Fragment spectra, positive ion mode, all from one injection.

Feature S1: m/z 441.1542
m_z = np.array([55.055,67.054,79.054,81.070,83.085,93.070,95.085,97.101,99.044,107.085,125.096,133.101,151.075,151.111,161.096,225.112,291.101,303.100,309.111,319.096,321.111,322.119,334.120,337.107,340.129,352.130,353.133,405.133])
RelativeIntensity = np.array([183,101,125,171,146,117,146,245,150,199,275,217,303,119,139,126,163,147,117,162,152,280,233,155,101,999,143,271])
ann = ["C4H7+","C5H7+","C6H7+","C6H9+","C6H11+","C7H9+","C7H11+","C7H13+","C5H7O2+","C8H11+","C8H13O+","C10H13+","C9H11O2+","C10H15O+","C11H13O+","C12H17O4+","C19H15O3+","","C19H17O4+","C20H15O4+","C20H17O4+","C20H18O4+•","C21H18O4+•","C20H17O5+","C20H20O5+•","C21H20O5+•","","C24H21O6+"]
Interpretation: Tentative composition C24H25O8+. Confidence 0.56. Elutes at 290 s.

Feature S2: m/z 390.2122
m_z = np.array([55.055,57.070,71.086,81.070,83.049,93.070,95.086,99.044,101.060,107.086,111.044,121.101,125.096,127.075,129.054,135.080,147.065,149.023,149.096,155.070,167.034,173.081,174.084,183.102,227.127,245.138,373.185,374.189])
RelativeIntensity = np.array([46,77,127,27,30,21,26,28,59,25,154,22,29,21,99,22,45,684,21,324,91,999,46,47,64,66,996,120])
ann = ["C4H7+","C4H9+","C5H11+","","","","","","C5H9O2+","","C6H7O2+","","","","C6H9O3+","","C6H11O4+","C8H5O3+","","C8H11O3+","C8H7O4+","C8H13O4+","","C10H15O3+","C12H19O4+","C12H21O5+","C18H29O8+",""]
Interpretation: C18H32NO8+; most likely C18H28O8 as [M+NH4]+. No structure assigned. Confidence 0.95. Elutes at 307 s.

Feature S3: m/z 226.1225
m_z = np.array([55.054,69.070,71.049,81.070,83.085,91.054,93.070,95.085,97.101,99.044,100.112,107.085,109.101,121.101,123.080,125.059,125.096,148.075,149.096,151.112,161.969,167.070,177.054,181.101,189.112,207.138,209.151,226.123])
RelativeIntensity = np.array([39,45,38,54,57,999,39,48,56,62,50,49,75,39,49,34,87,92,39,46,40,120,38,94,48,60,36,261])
ann = ["","C5H9+","","C6H9+","C6H11+","C7H7+","","C7H11+","","","","C8H11+","","","C8H11O+","","","C9H10NO+","","","","","","C14H13+","","","","precursor"]
Interpretation: The ion is C15H16NO+. Confidence 1.00. Elutes at 314 s.

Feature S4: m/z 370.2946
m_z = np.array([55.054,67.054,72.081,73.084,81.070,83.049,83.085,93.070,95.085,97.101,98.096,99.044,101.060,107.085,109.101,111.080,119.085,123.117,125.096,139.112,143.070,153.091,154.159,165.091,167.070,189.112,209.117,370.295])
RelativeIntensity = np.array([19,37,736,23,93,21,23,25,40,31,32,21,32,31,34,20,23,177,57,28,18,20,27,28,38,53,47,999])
ann = ["C4H7+","C5H7+","C4H10N+","","C6H9+","","","C7H9+","C7H11+","","C6H12N+","","","","","","","C9H15+","","C9H15O+","","","C10H20N+","","","","","precursor"]
Interpretation: Level 3: C21H39NO4 | [M+H]+ | Methyl 1,2,2,6,6-pentamethyl-4-piperidinyl sebacate or isomer | CC1(C)CC(OC(=O)CCCCCCCCC(=O)OC)CC(C)(C)N1C. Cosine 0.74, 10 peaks. Elutes at 281 s.

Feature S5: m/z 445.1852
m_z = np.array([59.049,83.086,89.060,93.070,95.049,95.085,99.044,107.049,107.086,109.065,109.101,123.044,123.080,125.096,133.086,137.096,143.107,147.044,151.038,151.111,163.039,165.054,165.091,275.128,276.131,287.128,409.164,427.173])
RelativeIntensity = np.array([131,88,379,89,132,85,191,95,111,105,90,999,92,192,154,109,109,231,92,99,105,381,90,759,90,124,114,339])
ann = ["C3H7O+","C6H11+","C4H9O2+","C7H9+","C6H7O+","C7H11+","C5H7O2+","C7H7O+","C8H11+","C7H9O+","C8H13+","C7H7O2+","C8H11O+","C8H13O+","C6H13O3+","C9H13O+","C8H15O2+","C9H7O2+","C8H7O3+","C10H15O+","C9H7O3+","C9H9O3+","C10H13O2+","C16H19O4+","","C17H19O4+","C24H25O6+",""]
Interpretation: Tentative composition C24H29O8+. This ion alone may not settle the call. Confidence 0.84. Elutes at 248 s.

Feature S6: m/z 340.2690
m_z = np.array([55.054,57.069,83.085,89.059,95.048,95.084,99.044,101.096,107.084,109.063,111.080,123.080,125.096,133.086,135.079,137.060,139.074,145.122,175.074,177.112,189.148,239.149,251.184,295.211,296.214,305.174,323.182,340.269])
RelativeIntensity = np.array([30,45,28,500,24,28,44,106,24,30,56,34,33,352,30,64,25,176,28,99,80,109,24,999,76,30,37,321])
ann = ["","C4H9+","","","","","C5H7O2+","C6H13O+","","","C7H11O+","","","C6H13O3+","","C8H9O2+","","C8H17O2+","","C8H17O4+","","C10H23O6+","","C14H31O6+","","","","precursor"]
Interpretation: C16H38NO6+; most likely C16H34O6 as [M+NH4]+. No structure assigned. Likely class: Organooxygen compounds. Confidence 0.94. Elutes at 232 s.
Ranked candidates for C16H34O6 [M+NH4]+: CCCCOCCOCCOCCOCCOCCOCC: 0.08; 2-[2-[2-[2-(2-hexoxyethoxy)ethoxy]ethoxy]ethoxy]ethanol, CCCCCCOCCOCCOCCOCCOCCO: 0.08; not listed: 0.84

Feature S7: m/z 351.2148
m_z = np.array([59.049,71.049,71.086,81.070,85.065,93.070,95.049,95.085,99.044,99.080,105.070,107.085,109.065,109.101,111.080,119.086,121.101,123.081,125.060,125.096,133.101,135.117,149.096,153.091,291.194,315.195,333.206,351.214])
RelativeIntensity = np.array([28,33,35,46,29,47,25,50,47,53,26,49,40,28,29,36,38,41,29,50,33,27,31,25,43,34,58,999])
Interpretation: Not annotated. Elutes at 325 s.

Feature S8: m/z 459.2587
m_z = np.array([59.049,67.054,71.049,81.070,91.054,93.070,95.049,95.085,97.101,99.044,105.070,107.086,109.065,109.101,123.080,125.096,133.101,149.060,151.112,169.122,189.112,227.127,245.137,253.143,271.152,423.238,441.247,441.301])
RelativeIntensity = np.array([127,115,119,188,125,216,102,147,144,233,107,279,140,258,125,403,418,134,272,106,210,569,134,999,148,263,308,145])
ann = ["C3H7O+","C5H7+","C4H7O+","C6H9+","C7H7+","C7H9+","C6H7O+","C7H11+","C7H13+","C5H7O2+","C8H9+","C8H11+","C7H9O+","C8H13+","C8H11O+","C8H13O+","C10H13+","C9H9O2+","C10H15O+","C10H17O2+","C9H17O4+","C12H19O4+","C12H21O5+","C14H21O4+","","C23H35O7+","C23H37O8+",""]
Interpretation: The ion is C23H39O9+. Confidence 0.96. Elutes at 316 s.

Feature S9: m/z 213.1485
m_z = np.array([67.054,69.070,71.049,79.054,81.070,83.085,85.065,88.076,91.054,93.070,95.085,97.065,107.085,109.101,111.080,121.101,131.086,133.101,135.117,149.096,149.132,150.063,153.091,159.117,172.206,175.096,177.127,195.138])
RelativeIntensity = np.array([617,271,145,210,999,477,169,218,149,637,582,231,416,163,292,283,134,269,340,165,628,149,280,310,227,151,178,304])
ann = ["C5H7+","C5H9+","C4H7O+","C6H7+","C6H9+","C6H11+","C5H9O+","","C7H7+","C7H9+","C7H11+","C6H9O+","C8H11+","C8H13+","C7H11O+","C9H13+","C10H11+","C10H13+","C10H15+","C10H13O+","C11H17+","","C9H13O2+","C12H15+","","","C12H17O+","C12H19O2+"]
Interpretation: The ion is C12H21O3+. Confidence 1.00. Elutes at 278 s.

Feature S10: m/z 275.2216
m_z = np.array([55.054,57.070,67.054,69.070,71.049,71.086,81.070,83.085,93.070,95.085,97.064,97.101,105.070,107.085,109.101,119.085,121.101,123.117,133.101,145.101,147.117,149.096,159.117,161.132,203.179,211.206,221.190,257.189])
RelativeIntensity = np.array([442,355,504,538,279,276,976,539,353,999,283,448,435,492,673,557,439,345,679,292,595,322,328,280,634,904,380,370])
ann = ["C4H7+","C4H9+","C5H7+","C5H9+","","C5H11+","C6H9+","C6H11+","C7H9+","C7H11+","C6H9O+","C7H13+","C8H9+","C8H11+","C8H13+","C9H11+","C9H13+","C9H15+","C10H13+","C11H13+","C11H15+","C10H13O+","C12H15+","C12H17+","","","",""]
Interpretation: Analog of 5-[5-(acetyloxymethyl)-1,2,4a-trimethyl-7-oxo-3,4,8,8a-tetrahydro-2H-naphthalen-1-yl]-3-methylpentanoic acid (CC(=O)OCC1=CC(=O)CC2C1(C)CCC(C)C2(C)CCC(C)CC(=O)O); mass difference -104.0262, -C7H4O. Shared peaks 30, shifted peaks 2. Formula C15H30O4, [M+H]+. The link is tentative. Elutes at 326 s.

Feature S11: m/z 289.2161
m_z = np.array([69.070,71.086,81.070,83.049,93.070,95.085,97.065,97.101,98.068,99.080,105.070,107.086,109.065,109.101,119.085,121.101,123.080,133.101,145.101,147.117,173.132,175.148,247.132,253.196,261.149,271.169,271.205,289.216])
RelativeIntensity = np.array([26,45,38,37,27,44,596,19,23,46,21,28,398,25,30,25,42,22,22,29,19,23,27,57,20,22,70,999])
ann = ["","","C6H9+","C5H7O+","C7H9+","C7H11+","C6H9O+","","","","C8H9+","C8H11+","C7H9O+","","C9H11+","C9H13+","C8H11O+","C10H13+","C11H13+","C11H15+","C13H17+","C13H19+","","C19H25+","","","C19H27O+","precursor"]
Interpretation: Formula C19H28O2, ion [M+H]+. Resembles Testosterone (CC12CCC(=O)C=C1CCC1C2CCC2(C)C(O)CCC12) but not peak for peak; possibly an isomer. (Lipids and lipid-like molecules > Steroids and steroid derivatives). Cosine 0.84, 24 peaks. Elutes at 305 s.

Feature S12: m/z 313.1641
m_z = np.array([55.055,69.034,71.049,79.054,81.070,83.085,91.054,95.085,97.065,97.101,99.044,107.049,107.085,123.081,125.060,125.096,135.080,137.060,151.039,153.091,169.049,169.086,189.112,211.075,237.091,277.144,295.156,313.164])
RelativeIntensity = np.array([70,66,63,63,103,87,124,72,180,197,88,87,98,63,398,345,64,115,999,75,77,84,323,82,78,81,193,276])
ann = ["C4H7+","C4H5O+","C4H7O+","C6H7+","C6H9+","C6H11+","C7H7+","C7H11+","C6H9O+","C7H13+","C5H7O2+","C7H7O+","C8H11+","C8H11O+","C7H9O2+","C8H13O+","C9H11O+","C8H9O2+","C8H7O3+","C9H13O2+","C8H9O4+","C9H13O3+","C9H17O4+","C14H11O2+","","C16H21O4+","","precursor"]
Interpretation: The ion is C16H25O6+. Confidence 0.98. Elutes at 246 s.

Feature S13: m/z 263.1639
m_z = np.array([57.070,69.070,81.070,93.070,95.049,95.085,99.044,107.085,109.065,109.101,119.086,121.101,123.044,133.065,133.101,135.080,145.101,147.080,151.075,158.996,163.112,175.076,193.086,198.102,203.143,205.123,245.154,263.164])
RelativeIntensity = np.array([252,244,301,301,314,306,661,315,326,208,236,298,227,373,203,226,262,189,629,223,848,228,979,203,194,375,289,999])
ann = ["C4H9+","C5H9+","C6H9+","C7H9+","C6H7O+","C7H11+","C5H7O2+","C8H11+","C7H9O+","C8H13+","C9H11+","C9H13+","C7H7O2+","C9H9O+","C10H13+","C9H11O+","C11H13+","C10H11O+","C9H11O2+","","C11H15O+","C11H11O2+","C11H13O3+","","C14H19O+","C13H17O2+","C16H21O2+","precursor"]
Interpretation: C16H23O3+; most likely C16H22O3 as [M+H]+. No structure assigned. Confidence 0.90. Elutes at 305 s.

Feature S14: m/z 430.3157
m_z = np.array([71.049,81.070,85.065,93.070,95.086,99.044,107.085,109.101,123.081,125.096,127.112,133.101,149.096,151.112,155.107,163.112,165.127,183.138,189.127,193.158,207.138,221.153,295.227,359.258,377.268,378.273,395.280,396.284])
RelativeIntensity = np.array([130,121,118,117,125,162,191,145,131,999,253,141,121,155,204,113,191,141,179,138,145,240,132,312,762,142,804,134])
ann = ["C4H7O+","C6H9+","C5H9O+","C7H9+","C7H11+","C5H7O2+","C8H11+","C8H13+","C8H11O+","C8H13O+","C8H15O+","C10H13+","C10H13O+","C10H15O+","C9H15O2+","C11H15O+","C11H17O+","C11H19O2+","C13H17O+","C13H21O+","C13H19O2+","C14H21O2+","C18H31O3+","C23H35O3+","C23H37O4+","","C23H39O5+",""]
Interpretation: C23H44NO6+; most likely C23H40O6 as [M+NH4]+. No structure assigned. Confidence 0.91. Elutes at 310 s.

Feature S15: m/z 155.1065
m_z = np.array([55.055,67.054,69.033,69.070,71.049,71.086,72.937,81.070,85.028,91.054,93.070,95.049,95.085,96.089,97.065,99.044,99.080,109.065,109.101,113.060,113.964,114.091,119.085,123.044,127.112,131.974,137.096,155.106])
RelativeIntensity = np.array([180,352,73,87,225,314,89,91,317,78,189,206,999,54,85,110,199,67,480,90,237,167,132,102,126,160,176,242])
ann = ["C4H7+","C5H7+","C4H5O+","C5H9+","C4H7O+","C5H11+","","C6H9+","C4H5O2+","C7H7+","C7H9+","C6H7O+","C7H11+","","C6H9O+","C5H7O2+","C6H11O+","C7H9O+","C8H13+","C6H9O2+","","","C9H11+","","C8H15O+","","C9H13O+","precursor"]
Interpretation: The ion is C9H15O2+. Confidence 1.00. Elutes at 249 s.
Ranked candidates: 5-pentyl-3H-furan-2-one, CCCCCC1=CCC(=O)O1 as [M+H]+: 0.10; 4-oxononanoic acid, CCCCCC(=O)CCC(=O)O as [M+H-H2O]+: 0.06; not listed: 0.84

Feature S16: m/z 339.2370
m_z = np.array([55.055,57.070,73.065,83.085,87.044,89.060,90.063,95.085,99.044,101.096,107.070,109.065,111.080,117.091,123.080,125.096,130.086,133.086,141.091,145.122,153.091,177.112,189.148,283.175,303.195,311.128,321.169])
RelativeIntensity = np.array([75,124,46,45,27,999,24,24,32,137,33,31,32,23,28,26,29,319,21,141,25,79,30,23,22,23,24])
ann = ["C4H7+","C4H9+","C4H9O+","C6H11+","","C4H9O2+","","","","C6H13O+","","","","","","","","C6H13O3+","","C8H17O2+","","C8H17O4+","","","","",""]
Interpretation: The ion is C16H35O7+. Likely class: Organooxygen compounds. Confidence 1.00. Elutes at 239 s.

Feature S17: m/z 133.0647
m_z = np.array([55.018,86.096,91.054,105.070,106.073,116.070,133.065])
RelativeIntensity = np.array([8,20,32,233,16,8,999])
ann = ["","","C7H7+","C8H9+","","","precursor"]
Interpretation: The ion is C9H9O+. Confidence 1.00. Elutes at 294 s.

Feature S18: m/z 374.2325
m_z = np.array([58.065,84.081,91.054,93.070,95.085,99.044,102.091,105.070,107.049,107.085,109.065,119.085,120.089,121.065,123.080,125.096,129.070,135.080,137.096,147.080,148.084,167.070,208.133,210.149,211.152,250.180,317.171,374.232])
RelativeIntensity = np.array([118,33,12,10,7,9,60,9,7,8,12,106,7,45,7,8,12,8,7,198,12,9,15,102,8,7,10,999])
ann = ["C3H8N+","C5H10N+","C7H7+","C7H9+","","C5H7O2+","C5H12NO+","C8H9+","","C8H11+","C7H9O+","C9H11+","","C8H9O+","","C8H13O+","C10H9+","","","C10H11O+","","C9H11O3+","C12H18NO2+","C12H20NO2+","","","","precursor"]
Interpretation: Tentative composition C22H32NO4+. Confidence 0.89. Elutes at 280 s.

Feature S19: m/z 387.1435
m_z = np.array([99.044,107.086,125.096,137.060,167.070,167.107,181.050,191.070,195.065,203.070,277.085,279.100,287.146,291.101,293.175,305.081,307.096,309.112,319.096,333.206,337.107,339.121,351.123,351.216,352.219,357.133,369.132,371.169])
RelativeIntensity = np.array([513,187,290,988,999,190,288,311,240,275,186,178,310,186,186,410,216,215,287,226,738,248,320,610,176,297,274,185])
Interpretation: No confident match or formula. Elutes at 269 s.

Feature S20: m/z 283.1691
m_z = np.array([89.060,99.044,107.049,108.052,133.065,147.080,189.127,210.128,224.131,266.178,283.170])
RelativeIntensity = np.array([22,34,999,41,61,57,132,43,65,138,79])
ann = ["","","C7H7O+","","C9H9O+","C10H11O+","C13H17O+","","","","precursor"]
Interpretation: The ion is C19H23O2+. Confidence 0.99. Elutes at 291 s.

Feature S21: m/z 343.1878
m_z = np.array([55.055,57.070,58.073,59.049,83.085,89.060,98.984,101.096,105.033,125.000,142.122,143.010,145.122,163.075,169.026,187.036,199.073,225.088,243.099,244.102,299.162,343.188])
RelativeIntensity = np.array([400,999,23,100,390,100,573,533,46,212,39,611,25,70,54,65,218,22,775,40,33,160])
ann = ["C4H7+","C4H9+","","C3H7O+","C6H11+","C4H9O2+","H4O4P+","C6H13O+","C7H5O+","C2H6O4P+","","C2H8O5P+","","C10H11O2+","C4H10O5P+","C4H12O6P+","C6H16O5P+","","C8H20O6P+","","","precursor"]
Interpretation: C14H32O7P+; most likely C14H31O7P as [M+H]+. No structure assigned. Likely class: Organic phosphoric acids and derivatives. Confidence 0.96. Elutes at 295 s.
Ranked candidates for C14H31O7P [M+H]+: bis(2-butoxyethyl) 2-hydroxyethyl phosphate, CCCCOCCOP(=O)(OCCO)OCCOCCCC: 0.30; CCCCOCCOCCOP(=O)(O)OCCOCCCC (in silico): 0.11; not listed: 0.59

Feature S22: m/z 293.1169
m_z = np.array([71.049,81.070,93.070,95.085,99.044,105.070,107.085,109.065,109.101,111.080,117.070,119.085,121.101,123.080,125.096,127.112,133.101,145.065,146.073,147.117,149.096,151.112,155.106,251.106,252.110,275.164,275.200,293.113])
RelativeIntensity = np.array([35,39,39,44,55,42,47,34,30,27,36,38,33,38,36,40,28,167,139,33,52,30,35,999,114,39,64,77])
ann = ["","","","C7H11+","C5H7O2+","C8H9+","C8H11+","","","","","","","","","","","C10H9O+","C10H10O+•","","","","","C17H15O2+","","","",""]
Interpretation: The ion is C19H17O3+. Confidence 1.00. Elutes at 269 s.

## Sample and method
Source given for the study: built environment
Instrument: Q Exactive
Preparation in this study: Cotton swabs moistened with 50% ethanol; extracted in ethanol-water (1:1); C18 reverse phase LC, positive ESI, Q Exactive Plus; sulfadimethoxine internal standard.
Sample: material: linoleum surface swab; method: C18 positive ESI Q Exactive Plus; extract: 50% ethanol; setting: teaching building; surface location: floor_by_exit
Project: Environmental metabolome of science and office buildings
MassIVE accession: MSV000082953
